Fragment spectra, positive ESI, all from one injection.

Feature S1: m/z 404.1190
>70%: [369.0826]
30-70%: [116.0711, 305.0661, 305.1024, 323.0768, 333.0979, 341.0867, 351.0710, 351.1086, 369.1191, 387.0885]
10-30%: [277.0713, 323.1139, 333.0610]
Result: The ion is C16H22NO11+. RT 62 s.
Peak assignments: m/z 369.0826 C16H17O10+; m/z 351.0710 C16H15O9+; m/z 341.0867 C15H17O9+; m/z 333.0610 C16H13O8+; m/z 323.0768 C15H15O8+; m/z 305.0661 C15H13O7+; m/z 277.0713 C14H13O6+

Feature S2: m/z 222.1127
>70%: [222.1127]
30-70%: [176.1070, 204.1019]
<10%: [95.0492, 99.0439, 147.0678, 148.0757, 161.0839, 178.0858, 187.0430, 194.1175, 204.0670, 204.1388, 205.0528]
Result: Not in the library, but it fragments like 5-Methylmellein (Cc1ccc(O)c2c1CC(C)OC2=O) offset by +29.0265 = +CH3N. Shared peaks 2, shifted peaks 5. Likely C12H15NO3, observed as [M+H]+. Treat the relationship as a lead only. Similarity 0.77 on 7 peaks. RT 152 s.
Peak assignments: m/z 222.1127 C12H16NO3+ precursor; m/z 204.1019 C12H14NO2+; m/z 194.1175 C11H16NO2+; m/z 176.1070 C11H14NO+

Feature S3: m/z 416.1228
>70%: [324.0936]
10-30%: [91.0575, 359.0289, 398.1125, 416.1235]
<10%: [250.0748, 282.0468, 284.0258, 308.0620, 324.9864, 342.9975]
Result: Formula C24H18FN3OS ([M+H]+), rings plus double bonds: 17. No structure assigned. RT 542 s.
Peak assignments: m/z 416.1235 C24H19FN3OS+ precursor; m/z 398.1125 C24H17FN3S+; m/z 324.0936 C21H11FN3+

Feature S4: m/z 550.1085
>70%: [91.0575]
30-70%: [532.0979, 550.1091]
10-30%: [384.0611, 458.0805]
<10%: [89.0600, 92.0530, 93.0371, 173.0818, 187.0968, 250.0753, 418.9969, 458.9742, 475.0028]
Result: Ion C17H19F3N9O7S+; neutral C17H18F3N9O7S, RDBE 12; structure open. RT 560 s.
Peak assignments: m/z 550.1091 C17H19F3N9O7S+ precursor; m/z 532.0979 C17H17F3N9O6S+; m/z 418.9969 C10H5F2N8O7S+; m/z 187.0968 C9H15O4+; m/z 93.0371 C3H9OS+; m/z 92.0530 C3H10NS+; m/z 91.0575 C4H11S+; m/z 89.0600 C4H9O2+

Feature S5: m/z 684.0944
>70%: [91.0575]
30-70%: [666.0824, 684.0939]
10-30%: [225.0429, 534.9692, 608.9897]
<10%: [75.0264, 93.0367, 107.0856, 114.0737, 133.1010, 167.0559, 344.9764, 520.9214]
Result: No annotation. RT 597 s.

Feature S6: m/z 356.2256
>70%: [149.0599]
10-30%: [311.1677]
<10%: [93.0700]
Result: Formula C19H33NO3S ([M+H]+), rings plus double bonds: 4. No structure assigned. RT 611 s.
Peak assignments: m/z 311.1677 C17H27O3S+; m/z 149.0599 C9H9O2+

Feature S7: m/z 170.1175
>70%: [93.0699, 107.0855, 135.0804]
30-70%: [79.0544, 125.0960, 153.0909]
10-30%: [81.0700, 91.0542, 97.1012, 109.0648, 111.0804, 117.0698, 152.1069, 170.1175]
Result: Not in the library, but it fragments like a known compound (NCC1(CC(=O)O)CC2CCCC21) offset by -14.0157 = -CH2. (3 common, 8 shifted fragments) Ion C9H16NO2+, neutral C9H15NO2. The link is tentative. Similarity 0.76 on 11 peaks. RT 645 s.
Peak assignments: m/z 170.1175 C9H16NO2+ precursor; m/z 153.0909 C9H13O2+; m/z 152.1069 C9H14NO+; m/z 135.0804 C9H11O+; m/z 125.0960 C8H13O+; m/z 117.0698 C9H9+; m/z 111.0804 C7H11O+; m/z 107.0855 C8H11+; m/z 93.0699 C7H9+; m/z 91.0542 C7H7+; m/z 81.0700 C6H9+; m/z 79.0544 C6H7+

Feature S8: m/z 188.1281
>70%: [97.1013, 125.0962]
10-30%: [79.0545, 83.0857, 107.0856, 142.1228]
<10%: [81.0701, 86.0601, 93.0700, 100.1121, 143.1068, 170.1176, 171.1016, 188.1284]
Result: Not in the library, but it fragments like Azelaic acid (O=C(O)CCCCCCCC(=O)O) offset by -0.9840 = +HN -O. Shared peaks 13, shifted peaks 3. Ion C9H18NO3+, neutral C9H17NO3. Most simply O replaced by NH (such as acid to amide), position undetermined. The link is tentative. RT 650 s.
Peak assignments: m/z 188.1284 C9H18NO3+ precursor; m/z 171.1016 C9H15O3+; m/z 170.1176 C9H16NO2+; m/z 143.1068 C8H15O2+; m/z 142.1228 C8H16NO+; m/z 125.0962 C8H13O+; m/z 107.0856 C8H11+; m/z 100.1121 C6H14N+; m/z 97.1013 C7H13+; m/z 93.0700 C7H9+; m/z 86.0601 C4H8NO+; m/z 83.0857 C6H11+; m/z 81.0701 C6H9+; m/z 79.0545 C6H7+

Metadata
Source given for the study: environmental samples
Mass spectrometer: Q Exactive
Study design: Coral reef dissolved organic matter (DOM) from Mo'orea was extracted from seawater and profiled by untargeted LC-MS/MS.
Method: Q Exactive LC-MS/MS, PPL extract
Setting: coral reef, Mo'orea
Material: seawater DOM (PPL extract)
Study: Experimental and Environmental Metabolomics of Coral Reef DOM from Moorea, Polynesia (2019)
